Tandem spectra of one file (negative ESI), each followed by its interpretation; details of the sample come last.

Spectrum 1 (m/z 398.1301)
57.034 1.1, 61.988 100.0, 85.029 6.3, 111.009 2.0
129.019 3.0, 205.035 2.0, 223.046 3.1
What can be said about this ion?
The ion is best explained as C14H24NO12-. Energy setting: 27.5.
Annotated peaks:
- 85.029 = C4H5O2-

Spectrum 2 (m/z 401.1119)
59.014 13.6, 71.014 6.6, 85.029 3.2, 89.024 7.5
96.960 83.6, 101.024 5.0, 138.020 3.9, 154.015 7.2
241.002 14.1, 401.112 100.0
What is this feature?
Composition C14H25O11S-; not identified further. Class: Fatty Acyls. Energy setting: 27.5.
Annotated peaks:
- 59.014 = C2H3O2-
- 71.014 = C3H3O2-
- 89.024 = C3H5O3-
- 96.960 = HO4S-
- 101.024 = C4H5O3-
- 241.002 = C6H9O8S-
- 401.112 = C14H25O11S- precursor

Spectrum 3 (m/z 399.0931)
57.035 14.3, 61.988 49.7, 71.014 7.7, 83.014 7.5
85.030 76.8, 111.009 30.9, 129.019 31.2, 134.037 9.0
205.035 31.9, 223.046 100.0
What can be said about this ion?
Composition C17H19O11-; not identified further. Energy setting: 27.5.
Annotated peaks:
- 57.035 = C3H5O-
- 71.014 = C3H3O2-
- 83.014 = C4H3O2-
- 85.030 = C4H5O2-
- 111.009 = C5H3O3-
- 129.019 = C5H5O4-
- 205.035 = C7H9O7-
- 223.046 = C7H11O8-

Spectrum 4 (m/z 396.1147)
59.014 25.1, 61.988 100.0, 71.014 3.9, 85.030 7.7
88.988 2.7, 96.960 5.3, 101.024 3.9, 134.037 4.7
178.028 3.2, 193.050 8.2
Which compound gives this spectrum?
Level 4: C14H22NO12-. Energy setting: 27.5.
Annotated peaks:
- 59.014 = C2H3O2-
- 85.030 = C4H5O2-
- 193.050 = C10H9O4-

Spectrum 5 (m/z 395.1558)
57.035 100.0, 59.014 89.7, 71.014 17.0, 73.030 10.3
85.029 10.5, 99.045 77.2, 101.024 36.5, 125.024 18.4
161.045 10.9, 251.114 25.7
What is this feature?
Composition C16H27O11-; not identified further. Energy setting: 27.5.
Annotated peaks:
- 57.035 = C3H5O-
- 59.014 = C2H3O2-
- 71.014 = C3H3O2-
- 73.030 = C3H5O2-
- 85.029 = C4H5O2-
- 99.045 = C5H7O2-
- 101.024 = C4H5O3-
- 125.024 = C6H5O3-
- 161.045 = C6H9O5-
- 251.114 = C10H19O7-

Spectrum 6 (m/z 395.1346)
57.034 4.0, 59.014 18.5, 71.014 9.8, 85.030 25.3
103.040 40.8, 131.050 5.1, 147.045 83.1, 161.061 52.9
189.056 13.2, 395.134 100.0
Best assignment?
C19H23O9-; most likely C19H24O9 as [M-H]-. No structure assigned. Energy setting: 27.5.
Annotated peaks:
- 57.034 = C3H5O-
- 59.014 = C2H3O2-
- 71.014 = C3H3O2-
- 85.030 = C4H5O2-
- 103.040 = C4H7O3-
- 131.050 = C9H7O-
- 147.045 = C9H7O2-
- 161.061 = C10H9O2-
- 189.056 = C11H9O3-
- 395.134 = C19H23O9- precursor
Structure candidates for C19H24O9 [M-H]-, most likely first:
- CC(C)(OC1OC(COC(=O)C=Cc2ccccc2)C(O)C(O)C1O)C(=O)O (in silico): 0.15
- not listed: 0.85

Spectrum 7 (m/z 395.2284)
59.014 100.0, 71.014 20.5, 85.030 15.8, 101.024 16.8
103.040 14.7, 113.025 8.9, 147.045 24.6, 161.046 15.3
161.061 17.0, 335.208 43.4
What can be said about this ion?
Composition C18H35O9-; not identified further. Class: Fatty Acyls. Energy setting: 27.5.
Annotated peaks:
- 59.014 = C2H3O2-
- 71.014 = C3H3O2-
- 85.030 = C4H5O2-
- 101.024 = C4H5O3-
- 103.040 = C4H7O3-
- 113.025 = C5H5O3-
- 147.045 = C9H7O2-
- 161.046 = C6H9O5-
- 161.061 = C10H9O2-
- 335.208 = C16H31O7- loss of C2H4O2

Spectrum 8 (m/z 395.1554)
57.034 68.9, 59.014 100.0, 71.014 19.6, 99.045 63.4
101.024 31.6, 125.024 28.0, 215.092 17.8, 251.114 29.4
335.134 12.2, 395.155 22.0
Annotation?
Composition C16H27O11-; not identified further. Energy setting: 27.5.
Annotated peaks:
- 57.034 = C3H5O-
- 59.014 = C2H3O2-
- 71.014 = C3H3O2-
- 99.045 = C5H7O2-
- 101.024 = C4H5O3-
- 125.024 = C6H5O3-
- 251.114 = C10H19O7-
- 395.155 = C16H27O11- precursor

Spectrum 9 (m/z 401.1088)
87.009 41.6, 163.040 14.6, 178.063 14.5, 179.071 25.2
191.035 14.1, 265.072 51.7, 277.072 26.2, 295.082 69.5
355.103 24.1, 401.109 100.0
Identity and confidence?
Composition C17H21O11-; not identified further. Energy setting: 27.5.
Annotated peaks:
- 87.009 = C3H3O3-
- 163.040 = C9H7O3-
- 178.063 = C10H10O3-•
- 179.071 = C10H11O3-
- 191.035 = C10H7O4-
- 265.072 = C13H13O6-
- 277.072 = C14H13O6-
- 295.082 = C14H15O7-
- 355.103 = C16H19O9- loss of CH2O2
- 401.109 = C17H21O11- precursor

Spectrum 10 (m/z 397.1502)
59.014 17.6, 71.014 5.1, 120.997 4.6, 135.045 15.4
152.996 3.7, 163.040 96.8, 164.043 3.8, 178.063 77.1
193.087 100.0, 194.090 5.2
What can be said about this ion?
C19H25O9-; most likely C19H26O9 as [M-H]-. No structure assigned. Energy setting: 27.5.
Annotated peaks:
- 59.014 = C2H3O2-
- 71.014 = C3H3O2-
- 135.045 = C8H7O2-
- 163.040 = C9H7O3-
- 178.063 = C10H10O3-•
- 193.087 = C11H13O3-

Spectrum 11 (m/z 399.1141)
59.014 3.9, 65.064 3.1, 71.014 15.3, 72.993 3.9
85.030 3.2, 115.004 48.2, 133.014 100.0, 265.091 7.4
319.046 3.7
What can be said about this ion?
Precursor ion composition C14H23O13-; no structure assigned. Energy setting: 27.5.
Annotated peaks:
- 71.014 = C3H3O2-
- 115.004 = C4H3O4-
- 133.014 = C4H5O5-

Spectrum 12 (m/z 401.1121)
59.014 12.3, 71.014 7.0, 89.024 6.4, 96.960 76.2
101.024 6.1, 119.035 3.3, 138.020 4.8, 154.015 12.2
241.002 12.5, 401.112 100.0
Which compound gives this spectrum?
Composition C14H25O11S-; not identified further. Class: Fatty Acyls. Energy setting: 27.5.
Annotated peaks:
- 59.014 = C2H3O2-
- 71.014 = C3H3O2-
- 89.024 = C3H5O3-
- 96.960 = HO4S-
- 101.024 = C4H5O3-
- 119.035 = C4H7O4-
- 241.002 = C6H9O8S-
- 401.112 = C14H25O11S- precursor

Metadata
Organism listed for the study: Melia azedarach
Acquired on: Q Exactive
Data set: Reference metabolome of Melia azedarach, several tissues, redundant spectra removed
